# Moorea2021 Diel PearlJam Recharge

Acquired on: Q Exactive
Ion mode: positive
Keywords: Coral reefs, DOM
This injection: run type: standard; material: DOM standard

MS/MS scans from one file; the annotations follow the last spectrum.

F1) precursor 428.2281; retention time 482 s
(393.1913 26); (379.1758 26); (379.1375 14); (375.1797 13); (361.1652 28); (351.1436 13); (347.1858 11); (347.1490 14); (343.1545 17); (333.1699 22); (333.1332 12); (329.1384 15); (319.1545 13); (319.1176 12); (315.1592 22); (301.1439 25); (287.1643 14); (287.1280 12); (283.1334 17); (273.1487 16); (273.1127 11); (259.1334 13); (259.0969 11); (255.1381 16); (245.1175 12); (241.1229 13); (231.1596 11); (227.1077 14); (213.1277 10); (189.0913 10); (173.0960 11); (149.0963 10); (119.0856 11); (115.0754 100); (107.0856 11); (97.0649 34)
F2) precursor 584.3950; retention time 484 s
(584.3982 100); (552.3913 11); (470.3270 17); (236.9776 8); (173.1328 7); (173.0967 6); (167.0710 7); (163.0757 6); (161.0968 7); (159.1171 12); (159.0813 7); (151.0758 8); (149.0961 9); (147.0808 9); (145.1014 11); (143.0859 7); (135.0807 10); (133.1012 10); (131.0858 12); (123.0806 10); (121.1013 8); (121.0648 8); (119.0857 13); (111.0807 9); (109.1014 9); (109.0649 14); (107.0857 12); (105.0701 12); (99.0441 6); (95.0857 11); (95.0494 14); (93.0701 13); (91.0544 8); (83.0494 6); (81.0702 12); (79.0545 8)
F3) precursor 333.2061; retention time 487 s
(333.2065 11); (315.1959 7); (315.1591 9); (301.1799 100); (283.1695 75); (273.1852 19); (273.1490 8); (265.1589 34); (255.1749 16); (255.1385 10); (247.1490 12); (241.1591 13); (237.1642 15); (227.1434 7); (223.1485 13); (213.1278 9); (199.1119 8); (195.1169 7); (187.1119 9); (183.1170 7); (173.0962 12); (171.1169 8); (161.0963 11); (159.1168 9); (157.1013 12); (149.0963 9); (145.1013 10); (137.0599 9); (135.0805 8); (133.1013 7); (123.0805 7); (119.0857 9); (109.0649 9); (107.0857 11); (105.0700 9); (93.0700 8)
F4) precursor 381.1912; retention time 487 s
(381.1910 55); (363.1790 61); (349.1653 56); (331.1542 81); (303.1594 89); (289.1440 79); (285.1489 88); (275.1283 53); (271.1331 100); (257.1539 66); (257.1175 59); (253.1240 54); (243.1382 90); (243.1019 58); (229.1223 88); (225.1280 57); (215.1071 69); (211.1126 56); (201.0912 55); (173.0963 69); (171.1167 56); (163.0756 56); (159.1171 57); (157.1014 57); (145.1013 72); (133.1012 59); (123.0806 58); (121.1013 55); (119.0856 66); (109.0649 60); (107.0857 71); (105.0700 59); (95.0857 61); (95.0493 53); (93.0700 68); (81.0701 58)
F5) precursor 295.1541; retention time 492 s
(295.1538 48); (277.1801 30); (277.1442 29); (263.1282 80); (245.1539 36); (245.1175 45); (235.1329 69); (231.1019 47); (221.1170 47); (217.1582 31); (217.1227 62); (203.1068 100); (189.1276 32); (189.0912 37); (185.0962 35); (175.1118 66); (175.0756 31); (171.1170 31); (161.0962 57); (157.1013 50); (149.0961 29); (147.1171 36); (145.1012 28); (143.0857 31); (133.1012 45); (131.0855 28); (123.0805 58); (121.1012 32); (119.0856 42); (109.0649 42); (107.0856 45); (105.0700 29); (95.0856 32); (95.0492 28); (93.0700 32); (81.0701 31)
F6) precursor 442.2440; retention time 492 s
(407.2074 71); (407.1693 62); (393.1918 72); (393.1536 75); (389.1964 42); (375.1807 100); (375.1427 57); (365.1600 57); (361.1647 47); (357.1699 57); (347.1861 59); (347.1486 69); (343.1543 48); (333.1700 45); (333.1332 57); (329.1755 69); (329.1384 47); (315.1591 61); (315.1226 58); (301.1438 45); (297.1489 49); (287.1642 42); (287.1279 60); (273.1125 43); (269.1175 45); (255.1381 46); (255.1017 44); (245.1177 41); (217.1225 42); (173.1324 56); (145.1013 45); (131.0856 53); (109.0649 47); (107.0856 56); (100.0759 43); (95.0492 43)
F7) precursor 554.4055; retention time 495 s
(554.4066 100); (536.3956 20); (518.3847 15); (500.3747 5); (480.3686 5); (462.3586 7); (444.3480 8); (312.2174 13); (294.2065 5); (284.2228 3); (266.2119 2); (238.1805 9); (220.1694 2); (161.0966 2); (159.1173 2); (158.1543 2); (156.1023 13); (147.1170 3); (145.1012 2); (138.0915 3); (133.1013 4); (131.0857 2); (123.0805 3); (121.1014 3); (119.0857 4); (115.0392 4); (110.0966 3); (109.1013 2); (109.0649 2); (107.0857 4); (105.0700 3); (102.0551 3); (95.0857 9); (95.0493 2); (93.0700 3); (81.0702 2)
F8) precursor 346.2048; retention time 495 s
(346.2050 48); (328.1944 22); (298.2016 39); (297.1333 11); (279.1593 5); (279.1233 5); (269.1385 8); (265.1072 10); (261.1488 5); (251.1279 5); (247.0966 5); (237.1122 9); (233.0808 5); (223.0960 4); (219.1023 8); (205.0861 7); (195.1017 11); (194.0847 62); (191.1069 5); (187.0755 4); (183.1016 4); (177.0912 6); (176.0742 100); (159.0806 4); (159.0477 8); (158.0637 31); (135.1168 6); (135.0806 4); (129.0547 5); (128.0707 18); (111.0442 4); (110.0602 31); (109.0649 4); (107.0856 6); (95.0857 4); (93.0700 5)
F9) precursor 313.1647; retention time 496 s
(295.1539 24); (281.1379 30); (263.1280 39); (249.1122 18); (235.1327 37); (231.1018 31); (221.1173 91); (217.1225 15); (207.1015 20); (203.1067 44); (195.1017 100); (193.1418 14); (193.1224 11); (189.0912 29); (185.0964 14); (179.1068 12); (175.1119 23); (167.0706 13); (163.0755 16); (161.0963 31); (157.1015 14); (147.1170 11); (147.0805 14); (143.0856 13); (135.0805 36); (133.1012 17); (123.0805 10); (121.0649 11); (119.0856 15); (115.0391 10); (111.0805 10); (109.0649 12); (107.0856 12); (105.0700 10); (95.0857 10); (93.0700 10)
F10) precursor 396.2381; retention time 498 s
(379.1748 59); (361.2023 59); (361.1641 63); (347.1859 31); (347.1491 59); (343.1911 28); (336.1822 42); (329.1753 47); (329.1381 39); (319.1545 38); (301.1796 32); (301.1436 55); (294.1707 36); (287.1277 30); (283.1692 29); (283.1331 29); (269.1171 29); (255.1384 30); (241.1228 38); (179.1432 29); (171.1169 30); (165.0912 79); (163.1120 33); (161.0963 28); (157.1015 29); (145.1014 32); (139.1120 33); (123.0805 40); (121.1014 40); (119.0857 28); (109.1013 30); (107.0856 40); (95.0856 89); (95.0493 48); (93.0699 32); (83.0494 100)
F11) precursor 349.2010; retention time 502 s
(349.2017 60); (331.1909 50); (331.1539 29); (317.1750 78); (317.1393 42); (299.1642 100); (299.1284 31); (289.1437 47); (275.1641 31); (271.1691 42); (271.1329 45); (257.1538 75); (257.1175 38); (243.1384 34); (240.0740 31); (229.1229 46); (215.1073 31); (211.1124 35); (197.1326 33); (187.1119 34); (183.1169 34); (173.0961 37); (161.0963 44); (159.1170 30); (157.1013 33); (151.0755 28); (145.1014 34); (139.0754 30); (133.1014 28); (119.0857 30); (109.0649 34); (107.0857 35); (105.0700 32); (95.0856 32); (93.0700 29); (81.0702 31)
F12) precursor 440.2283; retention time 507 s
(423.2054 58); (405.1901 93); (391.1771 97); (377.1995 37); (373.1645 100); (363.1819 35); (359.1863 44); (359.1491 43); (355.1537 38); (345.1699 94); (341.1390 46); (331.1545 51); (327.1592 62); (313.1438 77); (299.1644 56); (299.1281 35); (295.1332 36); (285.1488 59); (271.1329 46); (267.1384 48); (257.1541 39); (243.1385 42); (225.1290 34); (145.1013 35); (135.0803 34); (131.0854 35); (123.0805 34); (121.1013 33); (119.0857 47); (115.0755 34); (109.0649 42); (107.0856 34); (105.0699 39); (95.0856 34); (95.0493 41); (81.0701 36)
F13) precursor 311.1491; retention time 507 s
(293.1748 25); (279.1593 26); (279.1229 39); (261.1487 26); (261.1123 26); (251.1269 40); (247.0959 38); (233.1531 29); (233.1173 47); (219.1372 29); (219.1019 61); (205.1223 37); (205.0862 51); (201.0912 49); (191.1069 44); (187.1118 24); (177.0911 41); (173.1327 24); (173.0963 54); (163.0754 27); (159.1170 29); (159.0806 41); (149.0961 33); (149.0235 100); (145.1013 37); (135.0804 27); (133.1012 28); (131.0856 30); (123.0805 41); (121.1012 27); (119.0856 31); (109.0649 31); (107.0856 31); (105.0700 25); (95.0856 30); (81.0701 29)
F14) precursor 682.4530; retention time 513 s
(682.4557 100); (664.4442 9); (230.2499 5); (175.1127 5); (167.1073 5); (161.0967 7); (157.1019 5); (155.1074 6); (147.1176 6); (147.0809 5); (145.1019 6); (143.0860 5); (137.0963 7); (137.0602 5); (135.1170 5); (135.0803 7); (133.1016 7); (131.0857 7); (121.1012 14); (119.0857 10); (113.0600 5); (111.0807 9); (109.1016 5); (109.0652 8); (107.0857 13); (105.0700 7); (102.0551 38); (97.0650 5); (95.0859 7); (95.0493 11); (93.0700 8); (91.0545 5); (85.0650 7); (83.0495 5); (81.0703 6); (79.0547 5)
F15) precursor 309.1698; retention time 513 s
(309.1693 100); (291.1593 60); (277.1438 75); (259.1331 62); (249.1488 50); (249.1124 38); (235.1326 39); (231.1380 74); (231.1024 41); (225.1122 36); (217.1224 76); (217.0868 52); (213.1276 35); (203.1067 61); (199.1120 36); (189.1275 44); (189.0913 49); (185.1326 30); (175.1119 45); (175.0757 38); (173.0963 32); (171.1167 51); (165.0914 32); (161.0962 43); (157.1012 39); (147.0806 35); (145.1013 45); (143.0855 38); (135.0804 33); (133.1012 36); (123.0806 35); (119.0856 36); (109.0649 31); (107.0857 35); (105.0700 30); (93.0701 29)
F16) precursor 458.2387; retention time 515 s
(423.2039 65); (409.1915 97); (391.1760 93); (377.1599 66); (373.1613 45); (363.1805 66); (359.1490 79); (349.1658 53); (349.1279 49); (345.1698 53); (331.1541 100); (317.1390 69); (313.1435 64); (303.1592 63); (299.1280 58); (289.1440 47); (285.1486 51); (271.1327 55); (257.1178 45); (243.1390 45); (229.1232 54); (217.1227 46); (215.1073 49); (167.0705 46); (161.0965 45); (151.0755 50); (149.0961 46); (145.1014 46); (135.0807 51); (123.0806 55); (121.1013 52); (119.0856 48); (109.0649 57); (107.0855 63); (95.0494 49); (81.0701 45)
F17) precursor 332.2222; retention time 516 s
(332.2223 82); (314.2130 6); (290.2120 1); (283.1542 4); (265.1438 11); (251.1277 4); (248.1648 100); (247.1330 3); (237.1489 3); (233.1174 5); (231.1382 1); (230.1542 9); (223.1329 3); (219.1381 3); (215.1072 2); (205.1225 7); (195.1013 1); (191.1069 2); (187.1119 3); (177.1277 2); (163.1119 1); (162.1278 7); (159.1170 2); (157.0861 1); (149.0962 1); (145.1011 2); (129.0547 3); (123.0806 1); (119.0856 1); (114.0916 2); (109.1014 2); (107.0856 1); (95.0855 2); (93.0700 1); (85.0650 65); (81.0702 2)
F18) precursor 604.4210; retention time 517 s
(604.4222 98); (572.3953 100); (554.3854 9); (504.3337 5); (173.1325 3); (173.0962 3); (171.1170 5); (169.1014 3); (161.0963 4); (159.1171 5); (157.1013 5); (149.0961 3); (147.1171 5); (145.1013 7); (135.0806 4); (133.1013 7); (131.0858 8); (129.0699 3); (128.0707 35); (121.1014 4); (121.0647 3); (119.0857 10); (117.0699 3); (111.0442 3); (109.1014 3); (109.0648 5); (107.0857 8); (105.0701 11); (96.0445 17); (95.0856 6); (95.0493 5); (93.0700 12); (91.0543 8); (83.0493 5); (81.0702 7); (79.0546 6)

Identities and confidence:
F1 (428.2281): C21H34NO8+; most likely C21H30O8 as [M+NH4]+. No structure assigned.
Fragment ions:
  m/z 97.0649 C6H9O+
  m/z 107.0856 C8H11+
  m/z 115.0754 C6H11O2+
  m/z 119.0856 C9H11+
  m/z 149.0963 C10H13O+
  m/z 173.0960 C12H13O+
  m/z 189.0913 C12H13O2+
  m/z 213.1277 C15H17O+
  m/z 227.1077 C15H15O2+
  m/z 231.1596 C12H23O4+
  m/z 283.1334 C18H19O3+
  m/z 287.1643 C18H23O3+
  m/z 301.1439 C18H21O4+
  m/z 315.1592 C19H23O4+
  m/z 319.1545 C18H23O5+
  m/z 329.1384 C19H21O5+ (loss of C2H13NO3)
  m/z 333.1332 C18H21O6+ (loss of C3H13NO2)
  m/z 333.1699 C19H25O5+ (loss of C2H9NO3)
  m/z 343.1545 C20H23O5+ (loss of CH11NO3)
  m/z 347.1490 C19H23O6+ (loss of C2H11NO2)
  m/z 347.1858 C20H27O5+ (loss of CH7NO3)
  m/z 351.1436 C18H23O7+ (loss of C3H11NO)
  m/z 361.1652 C20H25O6+ (loss of CH9NO2)
  m/z 375.1797 C21H27O6+ (loss of 2 H2O + NH3)
  m/z 379.1758 C20H27O7+ (loss of CH7NO)
  m/z 393.1913 C21H29O7+ (loss of H2O + NH3)
F2 (584.3950): Composition C35H54NO6+; not identified further.
Fragment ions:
  m/z 79.0545 C6H7+
  m/z 81.0702 C6H9+
  m/z 83.0494 C5H7O+
  m/z 91.0544 C7H7+
  m/z 93.0701 C7H9+
  m/z 95.0494 C6H7O+
  m/z 95.0857 C7H11+
  m/z 99.0441 C5H7O2+
  m/z 105.0701 C8H9+
  m/z 107.0857 C8H11+
  m/z 109.0649 C7H9O+
  m/z 109.1014 C8H13+
  m/z 111.0807 C7H11O+
  m/z 119.0857 C9H11+
  m/z 121.0648 C8H9O+
  m/z 121.1013 C9H13+
  m/z 123.0806 C8H11O+
  m/z 131.0858 C10H11+
  m/z 133.1012 C10H13+
  m/z 135.0807 C9H11O+
  m/z 143.0859 C11H11+
  m/z 145.1014 C11H13+
  m/z 147.0808 C10H11O+
  m/z 149.0961 C10H13O+
  m/z 151.0758 C9H11O2+
  m/z 159.0813 C11H11O+
  m/z 159.1171 C12H15+
  m/z 161.0968 C11H13O+
  m/z 163.0757 C10H11O2+
  m/z 167.0710 C9H11O3+
  m/z 173.0967 C12H13O+
  m/z 173.1328 C13H17+
  m/z 470.3270 C29H44NO4+
  m/z 584.3982 C35H54NO6+ (precursor)
F3 (333.2061): C20H29O4+; most likely C20H28O4 as [M+H]+. No structure assigned.
Fragment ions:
  m/z 93.0700 C7H9+
  m/z 105.0700 C8H9+
  m/z 107.0857 C8H11+
  m/z 109.0649 C7H9O+
  m/z 119.0857 C9H11+
  m/z 123.0805 C8H11O+
  m/z 133.1013 C10H13+
  m/z 135.0805 C9H11O+
  m/z 137.0599 C8H9O2+
  m/z 145.1013 C11H13+
  m/z 149.0963 C10H13O+
  m/z 157.1013 C12H13+
  m/z 159.1168 C12H15+
  m/z 161.0963 C11H13O+
  m/z 171.1169 C13H15+
  m/z 173.0962 C12H13O+
  m/z 183.1170 C14H15+
  m/z 187.1119 C13H15O+
  m/z 199.1119 C14H15O+
  m/z 213.1278 C15H17O+
  m/z 223.1485 C17H19+
  m/z 227.1434 C16H19O+
  m/z 237.1642 C18H21+ (loss of C2H8O4)
  m/z 241.1591 C17H21O+ (loss of C3H8O3)
  m/z 247.1490 C19H19+ (loss of CH10O4)
  m/z 255.1385 C17H19O2+ (loss of C3H10O2)
  m/z 255.1749 C18H23O+ (loss of C2H6O3)
  m/z 265.1589 C19H21O+ (loss of CH8O3)
  m/z 273.1490 C17H21O3+ (loss of C3H8O)
  m/z 273.1852 C18H25O2+ (loss of C2H4O2)
  m/z 283.1695 C19H23O2+ (loss of CH6O2)
  m/z 301.1799 C19H25O3+ (loss of CH4O)
  m/z 315.1959 C20H27O3+ (loss of H2O)
  m/z 333.2065 C20H29O4+ (precursor)
F4 (381.1912): C20H29O7+; most likely C20H28O7 as [M+H]+. No structure assigned.
Fragment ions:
  m/z 81.0701 C6H9+
  m/z 93.0700 C7H9+
  m/z 95.0493 C6H7O+
  m/z 95.0857 C7H11+
  m/z 105.0700 C8H9+
  m/z 107.0857 C8H11+
  m/z 109.0649 C7H9O+
  m/z 119.0856 C9H11+
  m/z 121.1013 C9H13+
  m/z 123.0806 C8H11O+
  m/z 133.1012 C10H13+
  m/z 145.1013 C11H13+
  m/z 157.1014 C12H13+
  m/z 159.1171 C12H15+
  m/z 163.0756 C10H11O2+
  m/z 171.1167 C13H15+
  m/z 173.0963 C12H13O+
  m/z 201.0912 C13H13O2+
  m/z 215.1071 C14H15O2+
  m/z 229.1223 C15H17O2+
  m/z 243.1382 C16H19O2+
  m/z 257.1539 C17H21O2+
  m/z 271.1331 C17H19O3+
  m/z 275.1283 C16H19O4+
  m/z 285.1489 C18H21O3+ (loss of C2H8O4)
  m/z 289.1440 C17H21O4+ (loss of C3H8O3)
  m/z 303.1594 C18H23O4+ (loss of C2H6O3)
  m/z 331.1542 C19H23O5+ (loss of CH6O2)
  m/z 349.1653 C19H25O6+ (loss of CH4O)
  m/z 381.1910 C20H29O7+ (precursor)
F5 (295.1541): Composition C16H23O5+; not identified further.
Fragment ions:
  m/z 81.0701 C6H9+
  m/z 93.0700 C7H9+
  m/z 95.0492 C6H7O+
  m/z 95.0856 C7H11+
  m/z 105.0700 C8H9+
  m/z 107.0856 C8H11+
  m/z 109.0649 C7H9O+
  m/z 119.0856 C9H11+
  m/z 121.1012 C9H13+
  m/z 123.0805 C8H11O+
  m/z 131.0855 C10H11+
  m/z 133.1012 C10H13+
  m/z 143.0857 C11H11+
  m/z 145.1012 C11H13+
  m/z 147.1171 C11H15+
  m/z 149.0961 C10H13O+
  m/z 157.1013 C12H13+
  m/z 161.0962 C11H13O+
  m/z 171.1170 C13H15+
  m/z 175.0756 C11H11O2+
  m/z 175.1118 C12H15O+
  m/z 185.0962 C13H13O+
  m/z 189.0912 C12H13O2+
  m/z 189.1276 C13H17O+
  m/z 203.1068 C13H15O2+ (loss of C3H8O3)
  m/z 217.1227 C14H17O2+ (loss of C2H6O3)
  m/z 217.1582 C15H21O+ (loss of CH2O4)
  m/z 221.1170 C13H17O3+ (loss of C3H6O2)
  m/z 231.1019 C14H15O3+ (loss of C2H8O2)
  m/z 235.1329 C14H19O3+ (loss of C2H4O2)
  m/z 245.1175 C15H17O3+ (loss of CH6O2)
  m/z 263.1282 C15H19O4+ (loss of CH4O)
  m/z 277.1442 C16H21O4+ (loss of H2O)
  m/z 295.1538 C16H23O5+ (precursor)
F6 (442.2440): Composition C22H36NO8+; not identified further.
Fragment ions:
  m/z 95.0492 C6H7O+
  m/z 107.0856 C8H11+
  m/z 109.0649 C7H9O+
  m/z 131.0856 C10H11+
  m/z 145.1013 C11H13+
  m/z 173.1324 C13H17+
  m/z 217.1225 C14H17O2+
  m/z 297.1489 C19H21O3+
  m/z 315.1591 C19H23O4+
  m/z 329.1384 C19H21O5+
  m/z 329.1755 C20H25O4+
  m/z 333.1700 C19H25O5+
  m/z 343.1543 C20H23O5+ (loss of C2H13NO3)
  m/z 347.1486 C19H23O6+ (loss of C3H13NO2)
  m/z 347.1861 C20H27O5+ (loss of C2H9NO3)
  m/z 357.1699 C21H25O5+ (loss of CH11NO3)
  m/z 361.1647 C20H25O6+ (loss of C2H11NO2)
  m/z 365.1600 C19H25O7+ (loss of C3H11NO)
  m/z 375.1807 C21H27O6+ (loss of CH9NO2)
  m/z 389.1964 C22H29O6+ (loss of 2 H2O + NH3)
  m/z 393.1918 C21H29O7+ (loss of CH7NO)
  m/z 407.2074 C22H31O7+ (loss of H2O + NH3)
F7 (554.4055): C31H56NO7+; most likely C31H55NO7 as [M+H]+. No structure assigned.
Fragment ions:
  m/z 81.0702 C6H9+
  m/z 93.0700 C7H9+
  m/z 95.0493 C6H7O+
  m/z 95.0857 C7H11+
  m/z 102.0551 C4H8NO2+
  m/z 105.0700 C8H9+
  m/z 107.0857 C8H11+
  m/z 109.0649 C7H9O+
  m/z 109.1013 C8H13+
  m/z 110.0966 C7H12N+
  m/z 115.0392 C5H7O3+
  m/z 119.0857 C9H11+
  m/z 121.1014 C9H13+
  m/z 123.0805 C8H11O+
  m/z 131.0857 C10H11+
  m/z 133.1013 C10H13+
  m/z 138.0915 C8H12NO+
  m/z 145.1012 C11H13+
  m/z 147.1170 C11H15+
  m/z 156.1023 C8H14NO2+
  m/z 158.1543 C9H20NO+
  m/z 159.1173 C12H15+
  m/z 161.0966 C11H13O+
  m/z 220.1694 C14H22NO+
  m/z 238.1805 C14H24NO2+
  m/z 266.2119 C16H28NO2+
  m/z 284.2228 C16H30NO3+
  m/z 294.2065 C17H28NO3+
  m/z 312.2174 C17H30NO4+
  m/z 444.3480 C28H46NO3+
  m/z 462.3586 C28H48NO4+ (loss of C3H8O3)
  m/z 480.3686 C28H50NO5+ (loss of C3H6O2)
  m/z 500.3747 C31H50NO4+ (loss of 3 H2O)
  m/z 518.3847 C31H52NO5+ (loss of 2 H2O)
  m/z 536.3956 C31H54NO6+ (loss of H2O)
  m/z 554.4066 C31H56NO7+ (precursor)
F8 (346.2048): Ion formula probably C17H32NO4S+.
Fragment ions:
  m/z 93.0700 C7H9+
  m/z 107.0856 C8H11+
  m/z 109.0649 C7H9O+
  m/z 110.0602 C6H8NO+
  m/z 111.0442 C6H7O2+
  m/z 128.0707 C6H10NO2+
  m/z 129.0547 C6H9O3+
  m/z 135.0806 C9H11O+
  m/z 135.1168 C10H15+
  m/z 158.0637 C7H12NOS+
  m/z 159.0477 C7H11O2S+
  m/z 159.0806 C11H11O+
  m/z 176.0742 C7H14NO2S+
  m/z 177.0912 C11H13O2+
  m/z 183.1016 C10H15O3+
  m/z 187.0755 C12H11O2+
  m/z 194.0847 C7H16NO3S+
  m/z 195.1017 C11H15O3+
  m/z 298.2016 C16H28NO4+ (loss of CH4S)
  m/z 328.1944 C17H30NO3S+ (loss of H2O)
  m/z 346.2050 C17H32NO4S+ (precursor)
F9 (313.1647): C16H25O6+; most likely C16H24O6 as [M+H]+. No structure assigned.
Fragment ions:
  m/z 93.0700 C7H9+
  m/z 95.0857 C7H11+
  m/z 105.0700 C8H9+
  m/z 107.0856 C8H11+
  m/z 109.0649 C7H9O+
  m/z 111.0805 C7H11O+
  m/z 115.0391 C5H7O3+
  m/z 119.0856 C9H11+
  m/z 121.0649 C8H9O+
  m/z 123.0805 C8H11O+
  m/z 133.1012 C10H13+
  m/z 135.0805 C9H11O+
  m/z 143.0856 C11H11+
  m/z 147.0805 C10H11O+
  m/z 147.1170 C11H15+
  m/z 157.1015 C12H13+
  m/z 161.0963 C11H13O+
  m/z 163.0755 C10H11O2+
  m/z 167.0706 C9H11O3+
  m/z 175.1119 C12H15O+
  m/z 179.1068 C11H15O2+
  m/z 185.0964 C13H13O+
  m/z 193.1224 C12H17O2+
  m/z 195.1017 C11H15O3+
  m/z 203.1067 C13H15O2+
  m/z 207.1015 C12H15O3+
  m/z 217.1225 C14H17O2+ (loss of C2H8O4)
  m/z 221.1173 C13H17O3+ (loss of C3H8O3)
  m/z 231.1018 C14H15O3+ (loss of C2H10O3)
  m/z 235.1327 C14H19O3+ (loss of C2H6O3)
  m/z 249.1122 C14H17O4+ (loss of C2H8O2)
  m/z 263.1280 C15H19O4+ (loss of CH6O2)
  m/z 281.1379 C15H21O5+ (loss of CH4O)
  m/z 295.1539 C16H23O5+ (loss of H2O)
F10 (396.2381): Composition C21H34NO6+; not identified further.
Fragment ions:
  m/z 83.0494 C5H7O+
  m/z 93.0699 C7H9+
  m/z 95.0493 C6H7O+
  m/z 95.0856 C7H11+
  m/z 107.0856 C8H11+
  m/z 109.1013 C8H13+
  m/z 119.0857 C9H11+
  m/z 121.1014 C9H13+
  m/z 123.0805 C8H11O+
  m/z 139.1120 C9H15O+
  m/z 145.1014 C11H13+
  m/z 157.1015 C12H13+
  m/z 161.0963 C11H13O+
  m/z 163.1120 C11H15O+
  m/z 165.0912 C10H13O2+
  m/z 171.1169 C13H15+
  m/z 179.1432 C12H19O+
  m/z 283.1331 C18H19O3+
  m/z 283.1692 C19H23O2+
  m/z 294.1707 C16H24NO4+
  m/z 301.1436 C18H21O4+ (loss of C3H13NO2)
  m/z 301.1796 C19H25O3+ (loss of C2H9NO3)
  m/z 319.1545 C18H23O5+ (loss of C3H11NO)
  m/z 329.1753 C20H25O4+ (loss of CH9NO2)
  m/z 343.1911 C21H27O4+ (loss of 2 H2O + NH3)
  m/z 347.1859 C20H27O5+ (loss of CH7NO)
  m/z 361.2023 C21H29O5+ (loss of H2O + NH3)
F11 (349.2010): C20H29O5+; most likely C20H28O5 as [M+H]+. No structure assigned.
Fragment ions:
  m/z 81.0702 C6H9+
  m/z 93.0700 C7H9+
  m/z 95.0856 C7H11+
  m/z 105.0700 C8H9+
  m/z 107.0857 C8H11+
  m/z 109.0649 C7H9O+
  m/z 119.0857 C9H11+
  m/z 133.1014 C10H13+
  m/z 139.0754 C8H11O2+
  m/z 145.1014 C11H13+
  m/z 151.0755 C9H11O2+
  m/z 157.1013 C12H13+
  m/z 159.1170 C12H15+
  m/z 161.0963 C11H13O+
  m/z 173.0961 C12H13O+
  m/z 183.1169 C14H15+
  m/z 187.1119 C13H15O+
  m/z 197.1326 C15H17+
  m/z 215.1073 C14H15O2+
  m/z 229.1229 C15H17O2+
  m/z 243.1384 C16H19O2+
  m/z 257.1538 C17H21O2+ (loss of C3H8O3)
  m/z 271.1329 C17H19O3+ (loss of C3H10O2)
  m/z 271.1691 C18H23O2+ (loss of C2H6O3)
  m/z 275.1641 C17H23O3+ (loss of C3H6O2)
  m/z 289.1437 C17H21O4+ (loss of C3H8O)
  m/z 299.1642 C19H23O3+ (loss of CH6O2)
  m/z 317.1750 C19H25O4+ (loss of CH4O)
  m/z 331.1909 C20H27O4+ (loss of H2O)
  m/z 349.2017 C20H29O5+ (precursor)
F12 (440.2283): C22H34NO8+; most likely C22H30O8 as [M+NH4]+. No structure assigned.
Fragment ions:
  m/z 81.0701 C6H9+
  m/z 95.0493 C6H7O+
  m/z 95.0856 C7H11+
  m/z 105.0699 C8H9+
  m/z 107.0856 C8H11+
  m/z 109.0649 C7H9O+
  m/z 115.0755 C6H11O2+
  m/z 119.0857 C9H11+
  m/z 121.1013 C9H13+
  m/z 123.0805 C8H11O+
  m/z 131.0854 C10H11+
  m/z 135.0803 C9H11O+
  m/z 145.1013 C11H13+
  m/z 243.1385 C16H19O2+
  m/z 257.1541 C17H21O2+
  m/z 295.1332 C19H19O3+
  m/z 299.1644 C19H23O3+
  m/z 313.1438 C19H21O4+
  m/z 327.1592 C20H23O4+
  m/z 331.1545 C19H23O5+
  m/z 341.1390 C20H21O5+ (loss of C2H13NO3)
  m/z 345.1699 C20H25O5+ (loss of C2H9NO3)
  m/z 355.1537 C21H23O5+ (loss of CH11NO3)
  m/z 359.1491 C20H23O6+ (loss of C2H11NO2)
  m/z 359.1863 C21H27O5+ (loss of CH7NO3)
  m/z 373.1645 C21H25O6+ (loss of CH9NO2)
  m/z 405.1901 C22H29O7+ (loss of H2O + NH3)
F13 (311.1491): C16H23O6+; most likely C16H22O6 as [M+H]+. No structure assigned.
Fragment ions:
  m/z 81.0701 C6H9+
  m/z 95.0856 C7H11+
  m/z 105.0700 C8H9+
  m/z 107.0856 C8H11+
  m/z 109.0649 C7H9O+
  m/z 119.0856 C9H11+
  m/z 121.1012 C9H13+
  m/z 123.0805 C8H11O+
  m/z 131.0856 C10H11+
  m/z 133.1012 C10H13+
  m/z 135.0804 C9H11O+
  m/z 145.1013 C11H13+
  m/z 149.0235 C8H5O3+
  m/z 149.0961 C10H13O+
  m/z 159.0806 C11H11O+
  m/z 159.1170 C12H15+
  m/z 163.0754 C10H11O2+
  m/z 173.0963 C12H13O+
  m/z 173.1327 C13H17+
  m/z 177.0911 C11H13O2+
  m/z 187.1118 C13H15O+
  m/z 191.1069 C12H15O2+
  m/z 201.0912 C13H13O2+
  m/z 205.0862 C12H13O3+
  m/z 205.1223 C13H17O2+
  m/z 219.1019 C13H15O3+ (loss of C3H8O3)
  m/z 219.1372 C14H19O2+ (loss of C2H4O4)
  m/z 233.1173 C14H17O3+ (loss of C2H6O3)
  m/z 233.1531 C15H21O2+ (loss of CH2O4)
  m/z 247.0959 C14H15O4+ (loss of C2H8O2)
  m/z 261.1123 C15H17O4+ (loss of CH6O2)
  m/z 279.1229 C15H19O5+ (loss of CH4O)
F14 (682.4530): Composition C37H64NO10+; not identified further.
Fragment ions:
  m/z 79.0547 C6H7+
  m/z 81.0703 C6H9+
  m/z 83.0495 C5H7O+
  m/z 85.0650 C5H9O+
  m/z 91.0545 C7H7+
  m/z 93.0700 C7H9+
  m/z 95.0493 C6H7O+
  m/z 95.0859 C7H11+
  m/z 97.0650 C6H9O+
  m/z 102.0551 C4H8NO2+
  m/z 105.0700 C8H9+
  m/z 107.0857 C8H11+
  m/z 109.0652 C7H9O+
  m/z 109.1016 C8H13+
  m/z 111.0807 C7H11O+
  m/z 113.0600 C6H9O2+
  m/z 119.0857 C9H11+
  m/z 121.1012 C9H13+
  m/z 131.0857 C10H11+
  m/z 133.1016 C10H13+
  m/z 135.0803 C9H11O+
  m/z 135.1170 C10H15+
  m/z 137.0602 C8H9O2+
  m/z 137.0963 C9H13O+
  m/z 143.0860 C11H11+
  m/z 145.1019 C11H13+
  m/z 147.0809 C10H11O+
  m/z 147.1176 C11H15+
  m/z 155.1074 C9H15O2+
  m/z 157.1019 C12H13+
  m/z 161.0967 C11H13O+
  m/z 167.1073 C10H15O2+
  m/z 175.1127 C12H15O+
  m/z 664.4442 C37H62NO9+ (loss of H2O)
  m/z 682.4557 C37H64NO10+ (precursor)
F15 (309.1698): Composition C17H25O5+; not identified further.
Fragment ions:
  m/z 93.0701 C7H9+
  m/z 105.0700 C8H9+
  m/z 107.0857 C8H11+
  m/z 109.0649 C7H9O+
  m/z 119.0856 C9H11+
  m/z 123.0806 C8H11O+
  m/z 133.1012 C10H13+
  m/z 135.0804 C9H11O+
  m/z 143.0855 C11H11+
  m/z 145.1013 C11H13+
  m/z 147.0806 C10H11O+
  m/z 157.1012 C12H13+
  m/z 161.0962 C11H13O+
  m/z 165.0914 C10H13O2+
  m/z 171.1167 C13H15+
  m/z 173.0963 C12H13O+
  m/z 175.0757 C11H11O2+
  m/z 175.1119 C12H15O+
  m/z 185.1326 C14H17+
  m/z 189.0913 C12H13O2+
  m/z 189.1275 C13H17O+
  m/z 199.1120 C14H15O+
  m/z 203.1067 C13H15O2+
  m/z 213.1276 C15H17O+ (loss of C2H8O4)
  m/z 217.1224 C14H17O2+ (loss of C3H8O3)
  m/z 225.1122 C12H17O4+ (loss of C5H8O)
  m/z 231.1024 C14H15O3+ (loss of C3H10O2)
  m/z 231.1380 C15H19O2+ (loss of C2H6O3)
  m/z 235.1326 C14H19O3+ (loss of C3H6O2)
  m/z 249.1124 C14H17O4+ (loss of C3H8O)
  m/z 249.1488 C15H21O3+ (loss of C2H4O2)
  m/z 259.1331 C16H19O3+ (loss of CH6O2)
  m/z 277.1438 C16H21O4+ (loss of CH4O)
  m/z 291.1593 C17H23O4+ (loss of H2O)
  m/z 309.1693 C17H25O5+ (precursor)
F16 (458.2387): C22H36NO9+; most likely C22H32O9 as [M+NH4]+. No structure assigned.
Fragment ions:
  m/z 81.0701 C6H9+
  m/z 95.0494 C6H7O+
  m/z 107.0855 C8H11+
  m/z 109.0649 C7H9O+
  m/z 119.0856 C9H11+
  m/z 121.1013 C9H13+
  m/z 123.0806 C8H11O+
  m/z 135.0807 C9H11O+
  m/z 145.1014 C11H13+
  m/z 149.0961 C10H13O+
  m/z 151.0755 C9H11O2+
  m/z 161.0965 C11H13O+
  m/z 167.0705 C9H11O3+
  m/z 215.1073 C14H15O2+
  m/z 217.1227 C14H17O2+
  m/z 229.1232 C15H17O2+
  m/z 243.1390 C16H19O2+
  m/z 313.1435 C19H21O4+
  m/z 331.1541 C19H23O5+
  m/z 345.1698 C20H25O5+
  m/z 349.1658 C19H25O6+
  m/z 359.1490 C20H23O6+ (loss of C2H13NO3)
  m/z 363.1805 C20H27O6+ (loss of C2H9NO3)
  m/z 377.1599 C20H25O7+ (loss of C2H11NO2)
  m/z 391.1760 C21H27O7+ (loss of CH9NO2)
F17 (332.2222): Composition C20H30NO3+; not identified further.
Fragment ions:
  m/z 85.0650 C5H9O+
  m/z 162.1278 C11H16N+
  m/z 205.1225 C13H17O2+
  m/z 230.1542 C15H20NO+
  m/z 233.1174 C14H17O3+ (loss of C6H13N)
  m/z 248.1648 C15H22NO2+ (loss of C5H8O)
  m/z 332.2223 C20H30NO3+ (precursor)
F18 (604.4210): Composition C35H58NO7+; not identified further.
Fragment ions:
  m/z 79.0546 C6H7+
  m/z 81.0702 C6H9+
  m/z 83.0493 C5H7O+
  m/z 91.0543 C7H7+
  m/z 93.0700 C7H9+
  m/z 95.0493 C6H7O+
  m/z 95.0856 C7H11+
  m/z 96.0445 C5H6NO+
  m/z 105.0701 C8H9+
  m/z 107.0857 C8H11+
  m/z 109.0648 C7H9O+
  m/z 119.0857 C9H11+
  m/z 121.1014 C9H13+
  m/z 128.0707 C6H10NO2+
  m/z 131.0858 C10H11+
  m/z 133.1013 C10H13+
  m/z 145.1013 C11H13+
  m/z 147.1171 C11H15+
  m/z 157.1013 C12H13+
  m/z 159.1171 C12H15+
  m/z 171.1170 C13H15+
  m/z 504.3337 C29H46NO6+
  m/z 554.3854 C34H52NO5+ (loss of CH6O2)
  m/z 572.3953 C34H54NO6+ (loss of CH4O)
  m/z 604.4222 C35H58NO7+ (precursor)
